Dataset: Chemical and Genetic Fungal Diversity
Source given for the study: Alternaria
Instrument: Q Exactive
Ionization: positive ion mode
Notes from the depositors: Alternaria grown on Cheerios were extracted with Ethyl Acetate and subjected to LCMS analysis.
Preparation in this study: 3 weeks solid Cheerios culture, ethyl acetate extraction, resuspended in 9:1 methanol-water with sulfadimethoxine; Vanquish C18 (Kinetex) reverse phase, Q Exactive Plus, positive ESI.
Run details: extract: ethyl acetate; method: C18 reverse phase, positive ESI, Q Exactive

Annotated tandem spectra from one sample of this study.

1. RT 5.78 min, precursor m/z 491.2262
69.0334;11 C4H5O+
69.0698;100 C5H9+
79.0540;7 C6H7+
93.0697;16 C7H9+
95.0855;8 C7H11+
107.0489;36 C7H7O+
107.0852;10 C8H11+
109.1010;8 C8H13+
119.0854;9 C9H11+
121.0645;16 C8H9O+
121.1009;34 C9H13+
145.1009;12 C11H13+
163.1113;89 C11H15O+
164.1145;9
275.0914;7 C15H15O5+
296.0647;11
451.2076;17
455.2764;12
Assignment: C26H35O9+; most likely C26H34O9 as [M+H]+. No structure assigned. (p = 0.70)

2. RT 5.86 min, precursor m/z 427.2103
67.0542;10 C5H7+
69.0698;15 C5H9+
81.0697;23 C6H9+
93.0697;10 C7H9+
95.0853;7 C7H11+
107.0488;6 C7H7O+
109.1009;22 C8H13+
121.1009;22 C9H13+
123.1164;14 C9H15+
137.0959;7 C9H13O+
163.1113;10 C11H15O+
173.0594;6 C11H9O2+
174.0671;13 C11H10O2+•
273.0752;6 C15H13O5+
285.1844;6 C19H25O2+
291.0852;9 C15H15O6+
355.2256;14 C23H31O3+ (C2O3 lost)
427.2108;100 precursor
Assignment: Ion formula probably C25H31O6+. (p = 0.77)

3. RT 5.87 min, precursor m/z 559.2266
218.0441;16 C11H8NO4+
219.0282;11 C11H7O5+
236.0547;11 C11H10NO5+
301.0808;6 C15H13N2O5+
302.0640;5
319.0915;10 C15H15N2O6+
330.0597;17 C16H12NO7+
347.0863;17 C16H15N2O7+
348.0671;5
365.0966;100 C16H17N2O8+
366.1001;8
Assignment: The ion is C28H35N2O10+. (p = 0.93)

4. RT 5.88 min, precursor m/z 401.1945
69.0698;100 C5H9+
79.0540;6 C6H7+
93.0697;7 C7H9+
95.0490;5 C6H7O+
95.0853;8 C7H11+
107.0489;40 C7H7O+
107.0852;5 C8H11+
121.0645;19 C8H9O+
121.1009;9 C9H13+
123.0436;4 C7H7O2+
145.1009;5 C11H13+
149.0593;5 C9H9O2+
163.1113;62 C11H15O+
164.1146;4
205.0492;6 C11H9O4+
Assignment: The ion is C23H29O6+. (p = 0.98)

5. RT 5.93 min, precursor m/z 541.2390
103.0612;6
373.0881;3 C17H18NaO8+
439.2097;7
465.1830;15
477.1867;3
497.2109;10
509.2133;66 C27H34NaO8+ (CH4O lost)
510.2168;10
541.2397;100 precursor
Assignment: C28H38NaO9+; most likely C28H38O9 as [M+Na]+. No structure assigned. (p = 0.91).
Chance of each structure for C28H38O9 [M+Na]+: COC(=O)CC1=C(C)C2CC3(C)C(=O)OC4OC(C)C(=O)C(C(=O)OC)(C43)C2(C)CC=C1C(C)(C)OC 0.18; other 0.82
